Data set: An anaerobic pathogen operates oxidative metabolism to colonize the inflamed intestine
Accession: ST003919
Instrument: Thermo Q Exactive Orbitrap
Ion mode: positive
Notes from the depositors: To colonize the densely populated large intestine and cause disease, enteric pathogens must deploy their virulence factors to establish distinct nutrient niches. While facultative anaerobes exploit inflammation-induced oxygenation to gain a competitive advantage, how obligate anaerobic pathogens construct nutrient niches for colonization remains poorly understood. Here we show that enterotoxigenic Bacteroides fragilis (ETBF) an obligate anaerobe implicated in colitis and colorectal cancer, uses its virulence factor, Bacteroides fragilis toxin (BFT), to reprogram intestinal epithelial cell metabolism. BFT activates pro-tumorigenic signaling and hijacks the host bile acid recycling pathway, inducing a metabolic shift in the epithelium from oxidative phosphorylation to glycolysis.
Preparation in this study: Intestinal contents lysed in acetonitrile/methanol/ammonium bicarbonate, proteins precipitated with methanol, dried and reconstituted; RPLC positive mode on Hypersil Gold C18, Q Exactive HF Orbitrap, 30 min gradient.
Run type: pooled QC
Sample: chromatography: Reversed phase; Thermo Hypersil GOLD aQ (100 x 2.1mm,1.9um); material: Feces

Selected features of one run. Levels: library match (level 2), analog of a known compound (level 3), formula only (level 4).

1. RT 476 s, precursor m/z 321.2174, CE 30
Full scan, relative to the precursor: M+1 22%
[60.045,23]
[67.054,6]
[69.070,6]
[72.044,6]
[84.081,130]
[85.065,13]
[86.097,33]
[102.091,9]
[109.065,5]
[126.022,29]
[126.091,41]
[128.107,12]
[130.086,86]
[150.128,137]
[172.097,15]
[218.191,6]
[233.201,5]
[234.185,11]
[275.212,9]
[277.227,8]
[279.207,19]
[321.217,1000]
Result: C18H29N2O3+ fits the precursor and fragments; [M+H]+ of C18H28N2O3. Structure not assigned.
Fragment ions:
- 60.045 = C2H6NO+
- 67.054 = C5H7+
- 69.070 = C5H9+
- 72.044 = C3H6NO+
- 84.081 = C5H10N+
- 85.065 = C5H9O+
- 86.097 = C5H12N+
- 102.091 = C5H12NO+
- 126.091 = C7H12NO+
- 128.107 = C7H14NO+
- 130.086 = C6H12NO2+
- 150.128 = C10H16N+
- 172.097 = C8H14NO3+
- 218.191 = C15H24N+
- 234.185 = C15H24NO+
- 275.212 = C17H27N2O+
- 277.227 = C17H29N2O+
- 279.207 = C16H27N2O2+
- 321.217 = C18H29N2O3+ precursor

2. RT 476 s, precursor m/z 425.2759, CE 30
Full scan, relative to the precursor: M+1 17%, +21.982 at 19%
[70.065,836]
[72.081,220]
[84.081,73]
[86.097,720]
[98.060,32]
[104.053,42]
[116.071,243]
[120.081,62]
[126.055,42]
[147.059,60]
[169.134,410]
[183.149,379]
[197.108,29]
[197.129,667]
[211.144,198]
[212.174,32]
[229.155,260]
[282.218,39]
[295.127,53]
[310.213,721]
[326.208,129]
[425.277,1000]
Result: Likely formula C21H36N4O5 ([M+H]+, ion C21H37N4O5+). Likely class: Polypeptides. Estimated probability 0.99.
Ranked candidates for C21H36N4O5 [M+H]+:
- 0.12 CCC(C)C(NC(=O)C1CCCN1C(=O)C(N)C(C)C)C(=O)N1CCCC1C(=O)O (in silico)
- 0.88 something else
Fragment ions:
- 70.065 = C4H8N+
- 72.081 = C4H10N+
- 84.081 = C5H10N+
- 86.097 = C5H12N+
- 116.071 = C5H10NO2+
- 120.081 = C8H10N+
- 126.055 = C6H8NO2+
- 169.134 = C9H17N2O+
- 183.149 = C10H19N2O+
- 197.129 = C10H17N2O2+
- 211.144 = C11H19N2O2+
- 229.155 = C11H21N2O3+
- 282.218 = C15H28N3O2+
- 310.213 = C16H28N3O3+
- 326.208 = C16H28N3O4+
- 425.277 = C21H37N4O5+ precursor

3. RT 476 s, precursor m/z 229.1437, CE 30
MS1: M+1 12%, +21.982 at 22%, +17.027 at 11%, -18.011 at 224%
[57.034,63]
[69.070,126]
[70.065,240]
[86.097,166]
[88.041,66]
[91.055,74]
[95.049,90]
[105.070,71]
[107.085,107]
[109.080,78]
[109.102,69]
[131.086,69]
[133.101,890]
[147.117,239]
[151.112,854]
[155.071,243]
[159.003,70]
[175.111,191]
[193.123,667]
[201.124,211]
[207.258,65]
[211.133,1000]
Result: Formula C12H20O4 ([M+H]+), rings plus double bonds: 3. No structure assigned.
Fragment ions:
- 57.034 = C3H5O+
- 69.070 = C5H9+
- 91.055 = C7H7+
- 95.049 = C6H7O+
- 105.070 = C8H9+
- 107.085 = C8H11+
- 109.102 = C8H13+
- 131.086 = C10H11+
- 133.101 = C10H13+
- 147.117 = C11H15+
- 151.112 = C10H15O+
- 155.071 = C8H11O3+
- 175.111 = C12H15O+
- 193.123 = C12H17O2+
- 211.133 = C12H19O3+

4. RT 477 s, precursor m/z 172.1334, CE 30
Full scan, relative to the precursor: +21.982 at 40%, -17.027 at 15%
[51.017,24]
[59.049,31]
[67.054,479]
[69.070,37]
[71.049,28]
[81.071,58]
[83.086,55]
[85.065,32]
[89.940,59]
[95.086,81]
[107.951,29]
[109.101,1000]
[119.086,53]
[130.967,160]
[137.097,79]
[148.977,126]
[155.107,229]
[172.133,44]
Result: Composition C9H18NO2+; not identified further. Estimated probability 1.00.
Fragment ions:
- 67.054 = C5H7+
- 81.071 = C6H9+
- 83.086 = C6H11+
- 95.086 = C7H11+
- 109.101 = C8H13+
- 119.086 = C9H11+
- 137.097 = C9H13O+
- 155.107 = C9H15O2+
- 172.133 = C9H18NO2+ precursor

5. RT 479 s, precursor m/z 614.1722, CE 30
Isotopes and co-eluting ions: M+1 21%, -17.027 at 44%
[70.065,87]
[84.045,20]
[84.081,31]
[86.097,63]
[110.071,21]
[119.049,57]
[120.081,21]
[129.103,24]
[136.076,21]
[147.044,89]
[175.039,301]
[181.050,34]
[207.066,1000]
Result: Composition C26H32NO16+; not identified further. Estimated probability 0.94.
Fragment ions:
- 119.049 = C8H7O+
- 147.044 = C9H7O2+
- 175.039 = C10H7O3+
- 207.066 = C11H11O4+

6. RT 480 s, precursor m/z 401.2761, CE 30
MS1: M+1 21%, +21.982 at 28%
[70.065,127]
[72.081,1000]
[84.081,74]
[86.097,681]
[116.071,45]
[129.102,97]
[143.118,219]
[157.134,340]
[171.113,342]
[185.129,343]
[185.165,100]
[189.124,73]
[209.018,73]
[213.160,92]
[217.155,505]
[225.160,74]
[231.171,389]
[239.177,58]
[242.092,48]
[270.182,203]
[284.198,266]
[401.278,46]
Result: Likely formula C19H36N4O5 ([M+H]+, ion C19H37N4O5+). Likely class: Polypeptides. Estimated probability 0.95.
Ranked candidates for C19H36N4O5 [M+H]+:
- 0.29 CCC(C)C(NC(=O)C(C)N)C(=O)NC(C(=O)NC(C(=O)O)C(C)C)C(C)C
- 0.03 CC(C)CC(NC(=O)C(C)N)C(=O)NC(C(=O)NC(C(=O)O)C(C)C)C(C)C (in silico)
- 0.68 something else
Fragment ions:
- 70.065 = C4H8N+
- 72.081 = C4H10N+
- 84.081 = C5H10N+
- 86.097 = C5H12N+
- 116.071 = C5H10NO2+
- 129.102 = C6H13N2O+
- 143.118 = C7H15N2O+
- 157.134 = C8H17N2O+
- 171.113 = C8H15N2O2+
- 185.129 = C9H17N2O2+
- 185.165 = C10H21N2O+
- 189.124 = C8H17N2O3+
- 213.160 = C11H21N2O2+
- 217.155 = C10H21N2O3+
- 225.160 = C12H21N2O2+
- 231.171 = C11H23N2O3+
- 239.177 = C13H23N2O2+
- 270.182 = C13H24N3O3+
- 284.198 = C14H26N3O3+
- 401.278 = C19H37N4O5+ precursor

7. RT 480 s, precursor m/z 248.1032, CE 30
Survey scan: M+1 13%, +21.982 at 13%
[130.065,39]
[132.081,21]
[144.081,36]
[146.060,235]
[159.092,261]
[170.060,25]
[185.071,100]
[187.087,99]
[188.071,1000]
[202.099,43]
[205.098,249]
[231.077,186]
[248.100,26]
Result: C12H13N3O3, [M+H]+, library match (level 2). SMILES NC(=O)NC(Cc1c[nH]c2ccccc12)C(=O)O.
Fragment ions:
- 130.065 = C9H8N+ indolylmethyl (quinolinium)
- 132.081 = C9H10N+ from *Cc1c[nH]c2ccccc12
- 144.081 = C10H10N+
- 146.060 = C9H8NO+
- 159.092 = C10H11N2+ tryptophan immonium
- 170.060 = C11H8NO+
- 185.071 = C11H9N2O+
- 187.087 = C11H11N2O+
- 188.071 = C11H10NO2+ from *C(Cc1c[nH]c2ccccc12)C(=O)O
- 205.098 = C11H13N2O2+
- 231.077 = C12H11N2O3+

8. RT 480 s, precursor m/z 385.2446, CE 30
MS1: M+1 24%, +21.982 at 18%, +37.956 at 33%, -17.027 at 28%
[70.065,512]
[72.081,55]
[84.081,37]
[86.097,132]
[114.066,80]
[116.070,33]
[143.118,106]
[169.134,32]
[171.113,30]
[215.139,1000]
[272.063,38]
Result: Likely formula C18H32N4O5 ([M+H]+, ion C18H33N4O5+). Likely class: Polypeptides. Estimated probability 0.99.
Ranked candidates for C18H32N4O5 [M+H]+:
- 0.13 CCC(C)C(NC(=O)CN)C(=O)N1CCCC1C(=O)NC(C(=O)O)C(C)C (in silico)
- 0.05 CC(C)CC(NC(=O)CN)C(=O)N1CCCC1C(=O)NC(C(=O)O)C(C)C (in silico)
- 0.82 something else
Fragment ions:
- 70.065 = C4H8N+
- 72.081 = C4H10N+
- 86.097 = C5H12N+
- 114.066 = C4H8N3O+
- 143.118 = C7H15N2O+
- 215.139 = C10H19N2O3+

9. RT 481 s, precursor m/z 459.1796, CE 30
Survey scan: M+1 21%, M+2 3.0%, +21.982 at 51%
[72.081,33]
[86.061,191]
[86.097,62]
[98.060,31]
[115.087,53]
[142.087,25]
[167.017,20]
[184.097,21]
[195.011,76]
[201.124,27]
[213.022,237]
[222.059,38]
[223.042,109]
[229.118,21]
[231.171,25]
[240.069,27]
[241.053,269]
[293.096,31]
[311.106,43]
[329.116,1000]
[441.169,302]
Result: Likely formula C20H30N2O8S ([M+H]+, ion C20H31N2O8S+). Estimated probability 0.97.
Fragment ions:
- 86.061 = C4H8NO+
- 86.097 = C5H12N+
- 115.087 = C5H11N2O+
- 195.011 = C9H7O3S+
- 213.022 = C9H9O4S+
- 223.042 = C11H11O3S+
- 241.053 = C11H13O4S+
- 311.106 = C14H19N2O4S+
- 329.116 = C14H21N2O5S+
- 441.169 = C20H29N2O7S+

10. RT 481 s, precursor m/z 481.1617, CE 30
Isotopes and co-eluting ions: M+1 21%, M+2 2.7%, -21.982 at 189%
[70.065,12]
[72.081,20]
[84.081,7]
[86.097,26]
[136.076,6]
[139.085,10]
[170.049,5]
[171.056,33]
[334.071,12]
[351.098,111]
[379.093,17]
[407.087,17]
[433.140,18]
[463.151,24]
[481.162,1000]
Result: Likely formula C20H30N2O8S ([M+Na]+, ion C20H30N2NaO8S+). This ion alone may not settle the call. Estimated probability 0.90.
Fragment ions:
- 70.065 = C4H8N+
- 72.081 = C4H10N+
- 84.081 = C5H10N+
- 86.097 = C5H12N+
- 136.076 = C8H10NO+
- 139.085 = C5H12N2NaO+
- 170.049 = C4H12NO4S+
- 351.098 = C14H20N2NaO5S+
- 379.093 = C15H20N2NaO6S+
- 433.140 = C19H26N2NaO6S+
- 463.151 = C20H28N2NaO7S+
- 481.162 = C20H30N2NaO8S+ precursor

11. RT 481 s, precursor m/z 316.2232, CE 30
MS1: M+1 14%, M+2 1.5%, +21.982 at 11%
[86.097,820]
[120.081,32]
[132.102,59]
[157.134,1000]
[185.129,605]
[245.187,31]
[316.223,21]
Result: Likely formula C15H29N3O4 ([M+H]+, ion C15H30N3O4+). Estimated probability 0.99.
Ranked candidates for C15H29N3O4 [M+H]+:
- 0.08 Ala-Ile-Ile, CCC(C)C(NC(=O)C(NC(=O)C(C)N)C(C)CC)C(=O)O
- 0.06 Ala-Ile-Leu, CCC(C)C(NC(=O)C(C)N)C(=O)NC(CC(C)C)C(=O)O
- 0.05 Ala-Leu-Ile, CCC(C)C(NC(=O)C(CC(C)C)NC(=O)C(C)N)C(=O)O
- 0.03 Ala-Leu-Leu, CC(C)CC(NC(=O)C(CC(C)C)NC(=O)C(C)N)C(=O)O
- 0.78 something else
Fragment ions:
- 86.097 = C5H12N+
- 132.102 = C6H14NO2+
- 157.134 = C8H17N2O+
- 185.129 = C9H17N2O2+
- 316.223 = C15H30N3O4+ precursor

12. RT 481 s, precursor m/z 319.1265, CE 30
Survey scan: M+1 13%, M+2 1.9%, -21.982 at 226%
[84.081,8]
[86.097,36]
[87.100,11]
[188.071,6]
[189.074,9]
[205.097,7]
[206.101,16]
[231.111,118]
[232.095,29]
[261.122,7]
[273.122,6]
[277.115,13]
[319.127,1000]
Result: Likely formula C14H20N2O5 ([M+Na]+, ion C14H20N2NaO5+). Estimated probability 0.90.
Fragment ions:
- 84.081 = C5H10N+
- 86.097 = C5H12N+
- 188.071 = C11H10NO2+
- 189.074 = C6H14NaO5+
- 205.097 = C11H13N2O2+
- 231.111 = C11H16N2NaO2+
- 232.095 = C11H15NNaO3+
- 261.122 = C12H18N2NaO3+
- 273.122 = C13H18N2NaO3+
- 277.115 = C12H18N2NaO4+
- 319.127 = C14H20N2NaO5+ precursor

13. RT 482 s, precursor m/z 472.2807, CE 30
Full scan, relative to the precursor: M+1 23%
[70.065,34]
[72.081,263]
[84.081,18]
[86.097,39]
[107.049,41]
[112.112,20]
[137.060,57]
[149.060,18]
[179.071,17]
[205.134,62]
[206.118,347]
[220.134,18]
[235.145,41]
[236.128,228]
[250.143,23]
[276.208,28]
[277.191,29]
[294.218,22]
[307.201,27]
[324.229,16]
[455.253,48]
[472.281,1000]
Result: Likely formula C26H37N3O5 ([M+H]+, ion C26H38N3O5+). Likely class: Phenols. Estimated probability 0.94.
Ranked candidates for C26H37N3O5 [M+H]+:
- 0.12 COc1cc(CCC(=O)NCCCN(CCCCN)C(=O)CCc2ccc(O)cc2)ccc1O (in silico)
- 0.05 COc1cc(CCC(=O)N(CCCCN)CCCNC(=O)CCc2ccc(O)cc2)ccc1O (in silico)
- 0.83 something else
Fragment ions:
- 70.065 = C4H8N+
- 72.081 = C4H10N+
- 84.081 = C5H10N+
- 86.097 = C5H12N+
- 107.049 = C7H7O+
- 112.112 = C7H14N+
- 137.060 = C8H9O2+
- 149.060 = C9H9O2+
- 179.071 = C10H11O3+
- 205.134 = C12H17N2O+
- 206.118 = C12H16NO2+
- 220.134 = C13H18NO2+
- 235.145 = C13H19N2O2+
- 236.128 = C13H18NO3+
- 250.143 = C14H20NO3+
- 276.208 = C16H26N3O+
- 277.191 = C16H25N2O2+
- 294.218 = C16H28N3O2+
- 307.201 = C17H27N2O3+
- 324.229 = C17H30N3O3+
- 455.253 = C26H35N2O5+
- 472.281 = C26H38N3O5+ precursor

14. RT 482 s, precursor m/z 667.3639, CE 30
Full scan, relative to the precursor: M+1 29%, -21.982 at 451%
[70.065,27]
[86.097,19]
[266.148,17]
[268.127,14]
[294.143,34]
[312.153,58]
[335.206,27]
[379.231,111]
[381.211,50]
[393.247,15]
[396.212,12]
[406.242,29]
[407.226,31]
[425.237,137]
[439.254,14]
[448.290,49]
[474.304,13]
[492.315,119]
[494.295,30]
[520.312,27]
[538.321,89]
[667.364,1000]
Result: Likely formula C29H52N6O10 ([M+Na]+, ion C29H52N6NaO10+). Estimated probability 0.99.
Fragment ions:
- 70.065 = C4H8N+
- 86.097 = C5H12N+
- 266.148 = C11H21N3NaO3+
- 268.127 = C10H19N3NaO4+
- 294.143 = C12H21N3NaO4+
- 335.206 = C15H28N4NaO3+
- 393.247 = C18H34N4NaO4+
- 396.212 = C17H31N3NaO6+
- 538.321 = C24H45N5NaO7+
- 667.364 = C29H52N6NaO10+ precursor

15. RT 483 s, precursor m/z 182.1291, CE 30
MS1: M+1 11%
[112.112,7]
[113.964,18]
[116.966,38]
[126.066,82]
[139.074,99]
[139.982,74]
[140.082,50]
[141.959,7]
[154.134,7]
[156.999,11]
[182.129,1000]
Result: Composition C9H16N3O+; not identified further. Possibly formed in the source. Estimated probability 0.94.
Fragment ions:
- 112.112 = C7H14N+
- 126.066 = C5H8N3O+
- 139.074 = C6H9N3O+•
- 140.082 = C6H10N3O+
- 154.134 = C8H16N3+
- 182.129 = C9H16N3O+ precursor

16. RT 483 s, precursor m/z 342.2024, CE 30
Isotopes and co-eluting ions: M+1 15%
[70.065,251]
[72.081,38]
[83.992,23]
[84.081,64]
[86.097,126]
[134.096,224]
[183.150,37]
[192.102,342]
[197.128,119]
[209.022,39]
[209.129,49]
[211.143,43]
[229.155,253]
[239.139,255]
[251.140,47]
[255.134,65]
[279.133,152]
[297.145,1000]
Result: Composition C16H28N3O5+; not identified further. This ion alone may not settle the call. Estimated probability 0.94.
Fragment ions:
- 70.065 = C4H8N+
- 84.081 = C5H10N+
- 86.097 = C5H12N+
- 134.096 = C9H12N+
- 192.102 = C11H14NO2+
- 197.128 = C10H17N2O2+
- 209.129 = C11H17N2O2+
- 229.155 = C11H21N2O3+
- 239.139 = C12H19N2O3+
- 251.140 = C13H19N2O3+
- 255.134 = C12H19N2O4+
- 297.145 = C14H21N2O5+

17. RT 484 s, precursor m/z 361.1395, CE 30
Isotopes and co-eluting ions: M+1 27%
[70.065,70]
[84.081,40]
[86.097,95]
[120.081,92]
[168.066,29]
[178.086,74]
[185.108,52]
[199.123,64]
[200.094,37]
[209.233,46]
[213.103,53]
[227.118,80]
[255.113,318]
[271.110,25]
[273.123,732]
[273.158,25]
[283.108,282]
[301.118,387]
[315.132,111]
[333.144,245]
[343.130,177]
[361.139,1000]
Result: Likely formula C18H20N2O6 ([M+H]+, ion C18H21N2O6+). Estimated probability 0.95.
Ranked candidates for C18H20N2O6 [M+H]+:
- 0.09 CC1=C(CCC(=O)O)C(=Cc2[nH]c(C=O)c(C)c2CCC(=O)O)NC1=O (in silico)
- 0.03 Cc1c(-c2[nH]c(C=O)c(CCC(=O)O)c2C)[nH]c(C=O)c1CCC(=O)O (in silico)
- 0.03 Cc1c(C=O)[nH]c(-c2[nH]c(C=O)c(C)c2CCC(=O)O)c1CCC(=O)O (in silico)
- 0.85 something else
Fragment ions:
- 70.065 = C4H8N+
- 84.081 = C5H10N+
- 86.097 = C5H12N+
- 120.081 = C8H10N+
- 178.086 = C10H12NO2+
- 185.108 = C12H13N2+
- 199.123 = C13H15N2+
- 213.103 = C13H13N2O+
- 227.118 = C14H15N2O+
- 255.113 = C15H15N2O2+
- 273.123 = C15H17N2O3+
- 283.108 = C16H15N2O3+
- 301.118 = C16H17N2O4+
- 333.144 = C17H21N2O5+
- 343.130 = C18H19N2O5+
- 361.139 = C18H21N2O6+ precursor

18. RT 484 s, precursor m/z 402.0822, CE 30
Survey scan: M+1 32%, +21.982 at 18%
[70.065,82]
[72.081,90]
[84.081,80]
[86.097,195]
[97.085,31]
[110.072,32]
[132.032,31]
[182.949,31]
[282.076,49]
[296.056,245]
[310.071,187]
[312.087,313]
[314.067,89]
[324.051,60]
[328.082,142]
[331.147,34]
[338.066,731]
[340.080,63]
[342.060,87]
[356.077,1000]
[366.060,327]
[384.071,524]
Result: Likely formula C19H15NO9 ([M+H]+, ion C19H16NO9+). Estimated probability 0.95.
Fragment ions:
- 70.065 = C4H8N+
- 282.076 = C16H12NO4+
- 296.056 = C16H10NO5+
- 310.071 = C17H12NO5+
- 312.087 = C17H14NO5+
- 314.067 = C16H12NO6+
- 324.051 = C17H10NO6+
- 328.082 = C17H14NO6+
- 338.066 = C18H12NO6+
- 356.077 = C18H14NO7+

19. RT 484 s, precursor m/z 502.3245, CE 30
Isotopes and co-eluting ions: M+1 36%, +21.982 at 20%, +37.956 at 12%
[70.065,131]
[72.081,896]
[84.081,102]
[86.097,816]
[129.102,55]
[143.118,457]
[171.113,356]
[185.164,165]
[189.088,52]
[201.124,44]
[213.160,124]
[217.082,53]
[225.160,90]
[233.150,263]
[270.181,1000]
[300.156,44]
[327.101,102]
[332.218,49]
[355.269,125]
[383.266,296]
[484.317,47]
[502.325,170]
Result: Likely formula C23H43N5O7 ([M+H]+, ion C23H44N5O7+). Estimated probability 0.97.
Fragment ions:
- 70.065 = C4H8N+
- 72.081 = C4H10N+
- 84.081 = C5H10N+
- 86.097 = C5H12N+
- 129.102 = C6H13N2O+
- 143.118 = C7H15N2O+
- 171.113 = C8H15N2O2+
- 185.164 = C10H21N2O+
- 189.088 = C7H13N2O4+
- 201.124 = C9H17N2O3+
- 213.160 = C11H21N2O2+
- 217.082 = C8H13N2O5+
- 225.160 = C12H21N2O2+
- 233.150 = C10H21N2O4+
- 270.181 = C13H24N3O3+
- 300.156 = C13H22N3O5+
- 332.218 = C15H30N3O5+
- 383.266 = C19H35N4O4+
- 502.325 = C23H44N5O7+ precursor

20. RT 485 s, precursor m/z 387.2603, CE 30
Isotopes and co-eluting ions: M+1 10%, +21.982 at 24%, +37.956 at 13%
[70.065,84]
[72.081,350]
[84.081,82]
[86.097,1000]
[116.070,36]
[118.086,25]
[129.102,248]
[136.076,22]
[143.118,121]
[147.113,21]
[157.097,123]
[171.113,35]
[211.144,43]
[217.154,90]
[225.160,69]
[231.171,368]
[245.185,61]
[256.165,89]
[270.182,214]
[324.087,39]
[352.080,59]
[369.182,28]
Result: Likely formula C18H34N4O5 ([M+H]+, ion C18H35N4O5+). Likely class: Polypeptides. Estimated probability 0.97.
Fragment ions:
- 70.065 = C4H8N+
- 72.081 = C4H10N+
- 84.081 = C5H10N+
- 86.097 = C5H12N+
- 129.102 = C6H13N2O+
- 143.118 = C7H15N2O+
- 157.097 = C7H13N2O2+
- 211.144 = C11H19N2O2+
- 217.154 = C10H21N2O3+
- 225.160 = C12H21N2O2+
- 231.171 = C11H23N2O3+
- 245.185 = C12H25N2O3+
- 270.182 = C13H24N3O3+

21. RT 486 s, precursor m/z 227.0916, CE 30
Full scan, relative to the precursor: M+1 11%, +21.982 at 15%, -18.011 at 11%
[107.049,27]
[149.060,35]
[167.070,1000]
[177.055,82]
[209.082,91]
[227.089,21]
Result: Likely formula C11H14O5 ([M+H]+, ion C11H15O5+). Estimated probability 0.89.
Fragment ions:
- 167.070 = C9H11O3+
- 177.055 = C10H9O3+
- 209.082 = C11H13O4+

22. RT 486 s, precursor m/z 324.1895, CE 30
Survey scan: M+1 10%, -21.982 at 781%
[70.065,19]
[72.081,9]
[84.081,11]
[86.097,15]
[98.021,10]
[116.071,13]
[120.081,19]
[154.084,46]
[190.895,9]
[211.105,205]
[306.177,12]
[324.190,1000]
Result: Likely formula C14H27N3O4 ([M+Na]+, ion C14H27N3NaO4+). Estimated probability 0.96.
Fragment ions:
- 70.065 = C4H8N+
- 72.081 = C4H10N+
- 84.081 = C5H10N+
- 86.097 = C5H12N+
- 98.021 = C2H5NNaO2+
- 116.071 = C5H10NO2+
- 120.081 = C8H10N+
- 154.084 = C6H13NNaO2+
- 211.105 = C8H16N2NaO3+
- 324.190 = C14H27N3NaO4+ precursor

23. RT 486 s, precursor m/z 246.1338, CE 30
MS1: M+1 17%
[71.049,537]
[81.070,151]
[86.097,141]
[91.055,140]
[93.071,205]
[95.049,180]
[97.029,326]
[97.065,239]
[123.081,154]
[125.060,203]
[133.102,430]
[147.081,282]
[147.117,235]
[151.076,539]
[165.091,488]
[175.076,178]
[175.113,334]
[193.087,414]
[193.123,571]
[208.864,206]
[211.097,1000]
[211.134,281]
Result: Likely formula C11H16O5 ([M+NH4]+, ion C11H20NO5+). Estimated probability 0.99.
Fragment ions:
- 71.049 = C4H7O+
- 81.070 = C6H9+
- 91.055 = C7H7+
- 93.071 = C7H9+
- 95.049 = C6H7O+
- 97.029 = C5H5O2+
- 97.065 = C6H9O+
- 123.081 = C8H11O+
- 125.060 = C7H9O2+
- 133.102 = C10H13+
- 147.081 = C10H11O+
- 151.076 = C9H11O2+
- 165.091 = C10H13O2+
- 175.076 = C11H11O2+
- 193.087 = C11H13O3+
- 211.097 = C11H15O4+

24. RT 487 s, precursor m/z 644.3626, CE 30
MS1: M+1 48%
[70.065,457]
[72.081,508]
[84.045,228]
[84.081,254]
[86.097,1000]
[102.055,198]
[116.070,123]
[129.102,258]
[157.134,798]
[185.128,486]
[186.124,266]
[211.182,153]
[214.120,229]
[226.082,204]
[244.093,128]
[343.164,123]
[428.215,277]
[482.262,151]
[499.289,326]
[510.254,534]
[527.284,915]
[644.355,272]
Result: Likely formula C28H49N7O10 ([M+H]+, ion C28H50N7O10+). Estimated probability 0.99.
Fragment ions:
- 70.065 = C4H8N+
- 72.081 = C4H10N+
- 84.045 = C4H6NO+
- 84.081 = C5H10N+
- 86.097 = C5H12N+
- 102.055 = C4H8NO2+
- 116.070 = C5H10NO2+
- 129.102 = C6H13N2O+
- 157.134 = C8H17N2O+
- 185.128 = C9H17N2O2+
- 186.124 = C8H16N3O2+
- 211.182 = C12H23N2O+
- 226.082 = C9H12N3O4+
- 244.093 = C9H14N3O5+
- 343.164 = C17H21N5O3+•
- 428.215 = C18H30N5O7+
- 482.262 = C22H36N5O7+
- 527.284 = C23H39N6O8+
- 644.355 = C28H50N7O10+ precursor

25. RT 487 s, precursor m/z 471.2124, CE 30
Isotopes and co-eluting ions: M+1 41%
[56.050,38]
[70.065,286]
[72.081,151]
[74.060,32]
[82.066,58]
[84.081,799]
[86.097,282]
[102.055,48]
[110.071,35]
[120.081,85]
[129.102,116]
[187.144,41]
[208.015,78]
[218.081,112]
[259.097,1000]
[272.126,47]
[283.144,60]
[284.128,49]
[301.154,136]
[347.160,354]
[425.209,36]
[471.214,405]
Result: Level 4: C25H30N2O7 | [M+H]+.
Fragment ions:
- 70.065 = C4H8N+
- 72.081 = C4H10N+
- 82.066 = C5H8N+
- 84.081 = C5H10N+
- 86.097 = C5H12N+
- 102.055 = C4H8NO2+
- 120.081 = C8H10N+
- 129.102 = C6H13N2O+
- 187.144 = C9H19N2O2+
- 218.081 = C12H12NO3+
- 259.097 = C15H15O4+
- 283.144 = C17H19N2O2+
- 284.128 = C17H18NO3+
- 301.154 = C17H21N2O3+
- 347.160 = C18H23N2O5+
- 471.214 = C25H31N2O7+ precursor
